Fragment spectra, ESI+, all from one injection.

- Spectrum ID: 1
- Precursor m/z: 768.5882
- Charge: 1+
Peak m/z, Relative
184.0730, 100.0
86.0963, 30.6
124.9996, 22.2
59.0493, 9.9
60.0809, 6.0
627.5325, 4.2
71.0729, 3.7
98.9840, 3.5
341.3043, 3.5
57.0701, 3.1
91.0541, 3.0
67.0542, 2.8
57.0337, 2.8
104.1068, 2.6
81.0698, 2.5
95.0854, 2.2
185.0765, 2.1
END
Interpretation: Level 3: PC O-36:4 | C44H82NO7P | [M+H]+. RT = 4.2 min.
Annotated peaks: 627.5325 C41H71O4+; 184.0730 C5H15NO4P+; 124.9996 C2H6O4P+; 86.0963 C5H12N+; 60.0809 C3H10N+; 59.0493 C3H7O+

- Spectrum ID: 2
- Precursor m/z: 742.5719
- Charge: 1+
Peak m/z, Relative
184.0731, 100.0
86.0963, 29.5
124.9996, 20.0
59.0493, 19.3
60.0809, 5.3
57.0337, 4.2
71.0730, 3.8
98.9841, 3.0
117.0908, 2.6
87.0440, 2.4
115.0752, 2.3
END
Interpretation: Level 3: PC O-34:3 | C42H80NO7P | [M+H]+. RT = 4.2 min.
Annotated peaks: 184.0731 C5H15NO4P+; 124.9996 C2H6O4P+; 86.0963 C5H12N+; 60.0809 C3H10N+; 59.0493 C3H7O+; 57.0337 C3H5O+

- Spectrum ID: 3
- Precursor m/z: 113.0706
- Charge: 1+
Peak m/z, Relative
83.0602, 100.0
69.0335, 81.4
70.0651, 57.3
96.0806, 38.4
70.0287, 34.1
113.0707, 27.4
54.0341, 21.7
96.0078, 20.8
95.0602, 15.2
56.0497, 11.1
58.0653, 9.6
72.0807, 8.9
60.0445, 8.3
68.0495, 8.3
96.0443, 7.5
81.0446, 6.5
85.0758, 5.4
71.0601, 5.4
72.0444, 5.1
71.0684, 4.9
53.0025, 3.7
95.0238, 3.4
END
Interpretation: C5H9N2O+; most likely C5H8N2O as [M+H]+. No structure assigned. Confidence 0.72. RT = 4.2 min.
Annotated peaks: 113.0707 precursor; 96.0443 C5H6NO+ (loss of NH3); 95.0602 C5H7N2+ (loss of H2O); 85.0758 C4H9N2+ (loss of CO); 83.0602 C4H7N2+ (loss of CH2O); 81.0446 C4H5N2+ (loss of CH4O); 72.0444 C3H6NO+ (loss of C2H3N); 71.0601 C3H7N2+ (loss of C2H2O); 70.0651 C4H8N+ (loss of HNCO); 70.0287 C3H4NO+ (loss of C2H5N); 69.0335 C4H5O+ (loss of CH4N2); 68.0495 C4H6N+ (loss of CH3NO); 60.0445 C2H6NO+ (loss of C3H3N); 58.0653 C3H8N+ (loss of C2HNO); 56.0497 C3H6N+ (loss of C2H3NO); 54.0341 C3H4N+ (loss of C2H5NO)
Possible structures for C5H8N2O [M+H]+ (probability): 2H-pyrimidin-1-ylmethanol, OCN1C=CC=NC1, p=13%; other, p=87%

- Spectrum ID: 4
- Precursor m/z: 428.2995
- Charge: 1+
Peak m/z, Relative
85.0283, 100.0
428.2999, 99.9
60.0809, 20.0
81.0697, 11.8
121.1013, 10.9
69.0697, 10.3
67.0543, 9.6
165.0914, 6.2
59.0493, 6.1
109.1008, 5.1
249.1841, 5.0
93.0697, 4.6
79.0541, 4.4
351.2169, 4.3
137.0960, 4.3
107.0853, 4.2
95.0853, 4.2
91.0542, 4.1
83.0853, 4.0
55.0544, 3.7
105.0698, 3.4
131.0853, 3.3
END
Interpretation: CAR 16:2;O2, C23H41NO6, [M+H]+; acylcarnitine by its class-specific fragments. The places of the oxygens and of any double bond are not determined. RT = 4.2 min.
Annotated peaks: 428.2999 precursor; 351.2169 C20H31O5+ (loss of C3H11NO); 249.1841 C16H25O2+; 165.0914 C10H13O2+; 137.0960 C9H13O+; 121.1013 C9H13+; 109.1008 C8H13+; 107.0853 C8H11+; 95.0853 C7H11+; 93.0697 C7H9+; 91.0542 C7H7+; 85.0283 C4H5O2+; 83.0853 C6H11+; 81.0697 C6H9+; 79.0541 C6H7+; 69.0697 C5H9+; 67.0543 C5H7+; 60.0809 C3H10N+; 59.0493 C3H7O+

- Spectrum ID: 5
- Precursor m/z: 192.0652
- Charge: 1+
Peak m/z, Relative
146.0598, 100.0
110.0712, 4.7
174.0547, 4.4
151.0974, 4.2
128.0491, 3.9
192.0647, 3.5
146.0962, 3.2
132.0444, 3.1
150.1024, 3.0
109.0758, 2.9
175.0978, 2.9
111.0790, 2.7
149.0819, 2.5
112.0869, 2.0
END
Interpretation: C10H10NO3+; most likely C10H9NO3 as [M+H]+. No structure assigned. Confidence 0.94. RT = 4.2 min.
Annotated peaks: 192.0647 precursor; 174.0547 C10H8NO2+ (loss of H2O); 146.0598 C9H8NO+ (loss of CH2O2)
Possible structures for C10H9NO3 [M+H]+ (probability): (2-oxo-2,3-dihydro-1H-indol-3-yl)acetic acid, O=C(O)CC1C(O)=Nc2ccccc21, p=19%; 5-hydroxyindole-3-acetic acid, O=C(O)Cc1c[nH]c2ccc(O)cc12, p=3%; other, p=78%

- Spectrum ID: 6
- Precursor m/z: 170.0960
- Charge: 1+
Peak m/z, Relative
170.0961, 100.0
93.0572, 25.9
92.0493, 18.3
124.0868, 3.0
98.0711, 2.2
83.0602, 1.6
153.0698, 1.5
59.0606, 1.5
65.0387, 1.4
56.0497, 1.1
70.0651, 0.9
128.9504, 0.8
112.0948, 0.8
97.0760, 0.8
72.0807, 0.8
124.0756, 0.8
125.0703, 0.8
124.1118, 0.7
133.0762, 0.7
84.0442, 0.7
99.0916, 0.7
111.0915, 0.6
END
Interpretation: Ion formula C12H12N+; adduct and structure open. Likely class: Benzene and substituted derivatives. Confidence 1.00. RT = 4.2 min.
Annotated peaks: 170.0961 precursor; 153.0698 C12H9+ (loss of NH3); 93.0572 C6H7N+•; 92.0493 C6H6N+ (loss of C6H6); 65.0387 C5H5+; 56.0497 C3H6N+

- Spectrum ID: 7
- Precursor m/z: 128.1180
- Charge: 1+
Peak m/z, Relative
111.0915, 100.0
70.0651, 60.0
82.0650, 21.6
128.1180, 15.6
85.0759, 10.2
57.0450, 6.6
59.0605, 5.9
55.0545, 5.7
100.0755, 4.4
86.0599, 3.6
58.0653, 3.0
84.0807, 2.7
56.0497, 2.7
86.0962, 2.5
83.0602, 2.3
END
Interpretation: C6H14N3+; most likely C6H13N3 as [M+H]+. No structure assigned. Confidence 0.90. RT = 4.2 min.
Annotated peaks: 128.1180 precursor; 111.0915 C6H11N2+ (loss of NH3); 85.0759 C4H9N2+ (loss of C2H5N); 82.0650 C5H8N+ (loss of CH6N2); 70.0651 C4H8N+ (loss of C2H6N2); 59.0605 C2H7N2+ (loss of C4H7N); 57.0450 C2H5N2+ (loss of C4H9N); 55.0545 C4H7+ (loss of C2H7N3)
Possible structures for C6H13N3 [M+H]+ (probability): 2-(2-methyl-4,5-dihydroimidazol-1-yl)ethanamine, CC1=NCCN1CCN, p=23%; (2-methyl-1,4,5,6-tetrahydropyrimidin-6-yl)methanamine, CC1=NCCC(CN)N1, p=6%; 2,6-dimethyl-1,4,5,6-tetrahydropyrimidin-4-amine, CC1=NC(N)CC(C)N1, p=4%; other, p=67%

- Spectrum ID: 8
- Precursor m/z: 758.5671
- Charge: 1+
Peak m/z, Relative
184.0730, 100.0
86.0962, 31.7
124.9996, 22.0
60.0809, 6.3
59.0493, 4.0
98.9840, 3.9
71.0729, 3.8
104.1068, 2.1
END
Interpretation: phosphatidylcholine; PC 34:2; C42H80NO8P; [M+H]+. Sum composition; the individual chains are not resolved. RT = 4.3 min.
Annotated peaks: 184.0730 C5H15NO4P+; 124.9996 C2H6O4P+; 86.0962 C5H12N+; 60.0809 C3H10N+

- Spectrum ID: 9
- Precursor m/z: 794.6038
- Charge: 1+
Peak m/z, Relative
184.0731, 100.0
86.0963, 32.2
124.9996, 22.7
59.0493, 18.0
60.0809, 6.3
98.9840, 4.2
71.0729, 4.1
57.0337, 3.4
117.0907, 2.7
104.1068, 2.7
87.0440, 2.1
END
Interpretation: Lipid: PC O-38:5 (C46H84NO7P, [M+H]+). Sum composition; the individual chains are not resolved. RT = 4.3 min.
Annotated peaks: 184.0731 C5H15NO4P+; 124.9996 C2H6O4P+; 98.9840 H4O4P+; 86.0963 C5H12N+; 60.0809 C3H10N+; 59.0493 C3H7O+

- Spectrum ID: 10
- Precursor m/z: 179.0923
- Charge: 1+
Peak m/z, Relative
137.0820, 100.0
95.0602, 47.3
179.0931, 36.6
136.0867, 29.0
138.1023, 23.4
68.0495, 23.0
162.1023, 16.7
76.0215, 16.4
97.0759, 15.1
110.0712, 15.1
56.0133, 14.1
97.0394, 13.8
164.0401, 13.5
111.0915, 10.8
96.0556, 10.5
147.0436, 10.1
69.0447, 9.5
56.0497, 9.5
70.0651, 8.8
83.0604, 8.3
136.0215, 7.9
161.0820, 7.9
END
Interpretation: Ion formula C8H11N4O+; adduct and structure open. Confidence 0.97. RT = 4.3 min.
Annotated peaks: 179.0931 precursor; 161.0820 C8H9N4+ (loss of H2O); 137.0820 C6H9N4+ (loss of C2H2O); 136.0867 C7H10N3+ (loss of HNCO); 111.0915 C6H11N2+ (loss of C2N2O); 110.0712 C5H8N3+ (loss of C3H3NO); 97.0759 C5H9N2+ (loss of C3H2N2O); 97.0394 C4H5N2O+ (loss of C4H6N2); 96.0556 C4H6N3+ (loss of C4H5NO); 95.0602 C5H7N2+ (loss of C3H4N2O); 83.0604 C4H7N2+ (loss of C4H4N2O); 70.0651 C4H8N+; 69.0447 C3H5N2+; 68.0495 C4H6N+; 56.0497 C3H6N+; 56.0133 C2H2NO+

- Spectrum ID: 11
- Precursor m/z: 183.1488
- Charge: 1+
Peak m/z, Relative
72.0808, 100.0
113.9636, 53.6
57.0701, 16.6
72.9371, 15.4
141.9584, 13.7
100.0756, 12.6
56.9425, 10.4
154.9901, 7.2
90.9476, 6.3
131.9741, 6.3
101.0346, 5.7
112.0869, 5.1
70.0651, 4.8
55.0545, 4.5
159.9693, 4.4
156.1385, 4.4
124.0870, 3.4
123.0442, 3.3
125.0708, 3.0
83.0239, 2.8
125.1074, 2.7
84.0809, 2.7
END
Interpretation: Ion formula C10H19N2O+; adduct and structure open. Confidence 0.99. RT = 4.3 min.
Annotated peaks: 156.1385 C9H18NO+ (loss of HCN); 100.0756 C5H10NO+ (loss of C5H9N); 72.0808 C4H10N+; 70.0651 C4H8N+; 57.0701 C4H9+; 55.0545 C4H7+

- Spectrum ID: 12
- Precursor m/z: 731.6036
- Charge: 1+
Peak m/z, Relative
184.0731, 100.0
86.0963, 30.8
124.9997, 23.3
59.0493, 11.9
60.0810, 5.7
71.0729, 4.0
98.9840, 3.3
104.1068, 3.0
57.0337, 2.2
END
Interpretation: [M+H]+ of SM 36:1;O2, C41H83N2O6P (rule-based lipid annotation). RT = 4.3 min.
Annotated peaks: 184.0731 C5H15NO4P+; 124.9997 C2H6O4P+; 86.0963 C5H12N+; 60.0810 C3H10N+; 59.0493 C3H7O+

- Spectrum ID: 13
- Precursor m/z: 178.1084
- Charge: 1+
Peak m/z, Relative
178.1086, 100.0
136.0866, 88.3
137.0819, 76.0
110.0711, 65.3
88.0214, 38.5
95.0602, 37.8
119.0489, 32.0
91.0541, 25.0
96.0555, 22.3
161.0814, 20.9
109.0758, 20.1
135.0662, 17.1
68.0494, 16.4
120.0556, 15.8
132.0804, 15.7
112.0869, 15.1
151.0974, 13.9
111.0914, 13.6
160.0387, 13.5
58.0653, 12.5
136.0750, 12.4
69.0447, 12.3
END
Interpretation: Ion formula C8H12N5+; adduct and structure open. Confidence 1.00. RT = 4.3 min.
Annotated peaks: 178.1086 precursor; 161.0814 C8H9N4+ (loss of NH3); 151.0974 C7H11N4+ (loss of HCN); 137.0819 C6H9N4+ (loss of C2H3N); 136.0866 C7H10N3+ (loss of CH2N2); 136.0750 C6H8N4+•; 135.0662 C6H7N4+ (loss of C2H5N); 120.0556 C6H6N3+ (loss of C2H6N2); 112.0869 C5H10N3+ (loss of C3H2N2); 111.0914 C6H11N2+ (loss of C2HN3); 110.0711 C5H8N3+ (loss of C3H4N2); 109.0758 C6H9N2+ (loss of C2H3N3); 96.0555 C4H6N3+ (loss of C4H6N2); 95.0602 C5H7N2+ (loss of C3H5N3); 69.0447 C3H5N2+; 68.0494 C4H6N+; 58.0653 C3H8N+

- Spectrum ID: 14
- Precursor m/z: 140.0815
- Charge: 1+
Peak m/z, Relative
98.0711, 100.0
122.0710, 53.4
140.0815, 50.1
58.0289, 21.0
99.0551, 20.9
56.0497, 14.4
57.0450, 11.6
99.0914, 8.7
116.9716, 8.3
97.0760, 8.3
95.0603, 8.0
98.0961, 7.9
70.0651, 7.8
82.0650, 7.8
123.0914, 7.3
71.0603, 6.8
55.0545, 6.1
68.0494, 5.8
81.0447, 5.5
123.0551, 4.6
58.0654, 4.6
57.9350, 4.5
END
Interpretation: Ion formula C6H10N3O+; adduct and structure open. Confidence 0.99. RT = 4.3 min.
Annotated peaks: 140.0815 precursor; 123.0551 C6H7N2O+ (loss of NH3); 122.0710 C6H8N3+ (loss of H2O); 99.0551 C4H7N2O+ (loss of C2H3N); 98.0711 C4H8N3+ (loss of C2H2O); 97.0760 C5H9N2+ (loss of HNCO); 95.0603 C5H7N2+ (loss of CH3NO); 82.0650 C5H8N+ (loss of CH2N2O); 81.0447 C4H5N2+ (loss of C2H5NO); 71.0603 C3H7N2+ (loss of C3H3NO); 70.0651 C4H8N+ (loss of C2H2N2O); 68.0494 C4H6N+ (loss of C2H4N2O); 58.0654 C3H8N+ (loss of C3H2N2O); 58.0289 C2H4NO+ (loss of C4H6N2); 57.0450 C2H5N2+ (loss of C4H5NO); 56.0497 C3H6N+ (loss of C3H4N2O); 55.0545 C4H7+ (loss of C2H3N3O)

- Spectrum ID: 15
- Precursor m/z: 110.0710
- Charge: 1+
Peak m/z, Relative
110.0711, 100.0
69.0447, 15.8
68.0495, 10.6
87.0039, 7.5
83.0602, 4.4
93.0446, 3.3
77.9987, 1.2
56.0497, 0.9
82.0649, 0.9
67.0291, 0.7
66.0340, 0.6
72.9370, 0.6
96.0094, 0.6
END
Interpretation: Ion formula C5H8N3+; adduct and structure open. Confidence 1.00. RT = 4.3 min.
Annotated peaks: 110.0711 precursor; 93.0446 C5H5N2+ (loss of NH3); 83.0602 C4H7N2+ (loss of HCN); 69.0447 C3H5N2+ (loss of C2H3N); 68.0495 C4H6N+ (loss of CH2N2); 67.0291 C3H3N2+ (loss of C2H5N); 56.0497 C3H6N+ (loss of C2H2N2)

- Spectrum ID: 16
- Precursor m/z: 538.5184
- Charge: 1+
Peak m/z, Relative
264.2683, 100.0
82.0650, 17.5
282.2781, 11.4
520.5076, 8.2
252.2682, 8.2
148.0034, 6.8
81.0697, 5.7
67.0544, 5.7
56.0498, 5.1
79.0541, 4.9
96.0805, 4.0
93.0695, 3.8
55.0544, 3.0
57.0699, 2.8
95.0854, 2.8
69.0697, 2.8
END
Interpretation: Level 3: Cer 18:1;O2/16:0 | C34H67NO3 | [M+H]+. RT = 4.4 min.
Annotated peaks: 520.5076 C34H66NO2+ (loss of H2O); 282.2781 C18H36NO+; 264.2683 C18H34N+; 252.2682 C17H34N+; 82.0650 C5H8N+; 81.0697 C6H9+; 79.0541 C6H7+; 67.0544 C5H7+; 56.0498 C3H6N+

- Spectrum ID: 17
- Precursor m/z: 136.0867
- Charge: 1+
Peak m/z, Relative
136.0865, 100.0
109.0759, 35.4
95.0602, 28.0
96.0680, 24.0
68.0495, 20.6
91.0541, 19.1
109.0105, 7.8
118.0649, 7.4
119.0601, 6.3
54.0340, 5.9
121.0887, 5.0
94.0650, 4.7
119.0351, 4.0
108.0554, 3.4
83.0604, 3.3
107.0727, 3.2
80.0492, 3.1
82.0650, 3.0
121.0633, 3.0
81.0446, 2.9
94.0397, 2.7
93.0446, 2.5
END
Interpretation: Ion formula C7H10N3+; adduct and structure open. Confidence 1.00. RT = 4.4 min.
Annotated peaks: 136.0865 precursor; 119.0601 C7H7N2+ (loss of NH3); 109.0759 C6H9N2+ (loss of HCN); 108.0554 C5H6N3+ (loss of C2H4); 95.0602 C5H7N2+ (loss of C2H3N); 94.0650 C6H8N+ (loss of CH2N2); 94.0397 C4H4N3+ (loss of C3H6); 93.0446 C5H5N2+ (loss of C2H5N); 83.0604 C4H7N2+ (loss of C3H3N); 82.0650 C5H8N+ (loss of C2H2N2); 81.0446 C4H5N2+ (loss of C3H5N); 80.0492 C5H6N+ (loss of C2H4N2); 68.0495 C4H6N+ (loss of C3H4N2); 54.0340 C3H4N+ (loss of C4H6N2)

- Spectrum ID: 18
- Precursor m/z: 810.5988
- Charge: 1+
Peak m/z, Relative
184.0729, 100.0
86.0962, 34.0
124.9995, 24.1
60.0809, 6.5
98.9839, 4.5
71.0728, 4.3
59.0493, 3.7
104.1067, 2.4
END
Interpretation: Level 3: PC 38:4 | C46H84NO8P | [M+H]+. RT = 4.4 min.
Annotated peaks: 184.0729 C5H15NO4P+; 124.9995 C2H6O4P+; 98.9839 H4O4P+; 86.0962 C5H12N+; 60.0809 C3H10N+

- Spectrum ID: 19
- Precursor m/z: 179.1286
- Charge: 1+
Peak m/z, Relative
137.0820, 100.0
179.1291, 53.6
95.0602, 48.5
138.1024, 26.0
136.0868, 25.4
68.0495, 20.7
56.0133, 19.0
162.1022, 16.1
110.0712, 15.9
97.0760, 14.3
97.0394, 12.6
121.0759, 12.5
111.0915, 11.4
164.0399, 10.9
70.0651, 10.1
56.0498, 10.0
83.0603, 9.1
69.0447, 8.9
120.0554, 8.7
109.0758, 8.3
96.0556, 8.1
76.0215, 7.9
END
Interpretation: Ion formula C9H15N4+; adduct and structure open. Confidence 1.00. RT = 4.4 min.
Annotated peaks: 179.1291 precursor; 162.1022 C9H12N3+ (loss of NH3); 138.1024 C7H12N3+ (loss of C2H3N); 137.0820 C6H9N4+ (loss of C3H6); 136.0868 C7H10N3+ (loss of C2H5N); 121.0759 C7H9N2+ (loss of C2H6N2); 120.0554 C6H6N3+ (loss of C3H9N); 111.0915 C6H11N2+ (loss of C3H4N2); 110.0712 C5H8N3+ (loss of C4H7N); 109.0758 C6H9N2+ (loss of C3H6N2); 97.0760 C5H9N2+ (loss of C4H6N2); 96.0556 C4H6N3+ (loss of C5H9N); 95.0602 C5H7N2+ (loss of C4H8N2); 83.0603 C4H7N2+ (loss of C5H8N2); 70.0651 C4H8N+; 69.0447 C3H5N2+; 68.0495 C4H6N+; 56.0498 C3H6N+

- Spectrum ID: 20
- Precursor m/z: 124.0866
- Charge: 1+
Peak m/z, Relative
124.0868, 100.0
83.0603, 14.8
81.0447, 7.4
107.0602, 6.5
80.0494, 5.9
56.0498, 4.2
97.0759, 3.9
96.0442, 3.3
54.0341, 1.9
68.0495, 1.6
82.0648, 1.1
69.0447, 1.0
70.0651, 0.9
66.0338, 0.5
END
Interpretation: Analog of 5-methylcytosine (Cc1cnc(=O)[nH]c1N); mass difference -1.9793, +CH2 -O. So [M+H]+ of C6H9N3. The link is tentative. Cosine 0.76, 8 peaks. RT = 4.4 min.
Annotated peaks: 124.0868 precursor; 107.0602 C6H7N2+ (loss of NH3); 83.0603 C4H7N2+ (loss of C2H3N); 81.0447 C4H5N2+ (loss of C2H5N); 80.0494 C5H6N+ (loss of CH4N2); 69.0447 C3H5N2+ (loss of C3H5N); 66.0338 C4H4N+ (loss of C2H6N2); 56.0498 C3H6N+ (loss of C3H4N2); 54.0341 C3H4N+ (loss of C3H6N2)

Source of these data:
Organism or sample type: Mus musculus
MS platform: Q Exactive
Treatment: uninfected control
Time: 89 days post infection
Method: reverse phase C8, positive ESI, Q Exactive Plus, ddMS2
Material: colon contents
Dataset: Mice GIMap Large-Intestine Positive
Repository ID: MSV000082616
